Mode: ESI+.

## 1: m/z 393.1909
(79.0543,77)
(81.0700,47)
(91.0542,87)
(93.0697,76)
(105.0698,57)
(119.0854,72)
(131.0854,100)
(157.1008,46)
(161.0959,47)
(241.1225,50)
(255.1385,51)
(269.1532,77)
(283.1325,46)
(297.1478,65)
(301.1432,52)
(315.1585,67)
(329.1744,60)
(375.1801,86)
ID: Composition C21H29O7+; not identified further. tR 6.8 min.
Fragment ions: 79.0543 = C6H7+ | 81.0700 = C6H9+ | 91.0542 = C7H7+ | 93.0697 = C7H9+ | 105.0698 = C8H9+ | 119.0854 = C9H11+ | 131.0854 = C10H11+ | 157.1008 = C12H13+ | 161.0959 = C11H13O+ | 241.1225 = C16H17O2+ loss of C5H12O5 | 255.1385 = C17H19O2+ loss of C4H10O5 | 269.1532 = C18H21O2+ loss of C3H8O5 | 283.1325 = C18H19O3+ loss of C3H10O4 | 297.1478 = C19H21O3+ loss of C2H8O4 | 301.1432 = C18H21O4+ loss of C3H8O3 | 315.1585 = C19H23O4+ loss of C2H6O3 | 329.1744 = C20H25O4+ loss of CH2O2 + H2O | 375.1801 = C21H27O6+ loss of H2O

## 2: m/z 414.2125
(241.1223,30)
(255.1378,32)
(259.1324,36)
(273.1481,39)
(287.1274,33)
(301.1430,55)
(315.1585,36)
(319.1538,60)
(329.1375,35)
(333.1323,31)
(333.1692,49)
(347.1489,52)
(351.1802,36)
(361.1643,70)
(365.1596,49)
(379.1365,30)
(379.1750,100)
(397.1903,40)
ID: C20H32NO8+; most likely C20H28O8 as [M+NH4]+. No structure assigned. tR 6.8 min.
Fragment ions: 255.1378 = C17H19O2+ loss of C3H13NO6 | 273.1481 = C17H21O3+ loss of C3H11NO5 | 287.1274 = C17H19O4+ loss of C3H13NO4 | 301.1430 = C18H21O4+ loss of C2H11NO4 | 315.1585 = C19H23O4+ loss of CH9NO4 | 319.1538 = C18H23O5+ loss of C2H9NO3 | 329.1375 = C19H21O5+ loss of CH11NO3 | 333.1323 = C18H21O6+ loss of C2H11NO2 | 333.1692 = C19H25O5+ loss of CH7NO3 | 347.1489 = C19H23O6+ loss of CH9NO2 | 351.1802 = C19H27O6+ loss of CH5NO2 | 361.1643 = C20H25O6+ loss of 2 H2O + NH3 | 365.1596 = C19H25O7+ loss of CH7NO | 379.1750 = C20H27O7+ loss of H2O + NH3

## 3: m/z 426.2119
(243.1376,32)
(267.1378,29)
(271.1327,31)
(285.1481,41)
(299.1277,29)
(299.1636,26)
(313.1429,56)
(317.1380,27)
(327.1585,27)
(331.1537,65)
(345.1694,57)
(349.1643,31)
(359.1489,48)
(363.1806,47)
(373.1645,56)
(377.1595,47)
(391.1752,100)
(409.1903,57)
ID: C21H32NO8+; most likely C21H28O8 as [M+NH4]+. No structure assigned. tR 6.8 min.
Fragment ions: 243.1376 = C16H19O2+ loss of C5H13NO6 | 267.1378 = C18H19O2+ loss of C3H13NO6 | 285.1481 = C18H21O3+ loss of C3H11NO5 | 299.1277 = C18H19O4+ loss of C3H13NO4 | 299.1636 = C19H23O3+ loss of C2H9NO5 | 313.1429 = C19H21O4+ loss of C2H11NO4 | 317.1380 = C18H21O5+ loss of C3H11NO3 | 327.1585 = C20H23O4+ loss of CH9NO4 | 331.1537 = C19H23O5+ loss of C2H9NO3 | 345.1694 = C20H25O5+ loss of CH7NO3 | 349.1643 = C19H25O6+ loss of C2H7NO2 | 359.1489 = C20H23O6+ loss of CH9NO2 | 363.1806 = C20H27O6+ loss of CH5NO2 | 373.1645 = C21H25O6+ loss of 2 H2O + NH3 | 377.1595 = C20H25O7+ loss of CH7NO | 391.1752 = C21H27O7+ loss of H2O + NH3

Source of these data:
Source given for the study: environmental samples
Acquired on: Q Exactive
Extract: solid phase extraction (PPL), methanol
Material: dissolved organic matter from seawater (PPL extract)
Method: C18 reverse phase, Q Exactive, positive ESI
Title: Lab ETNP 2017 and 2018
Keywords: DOM, marine metabolomes
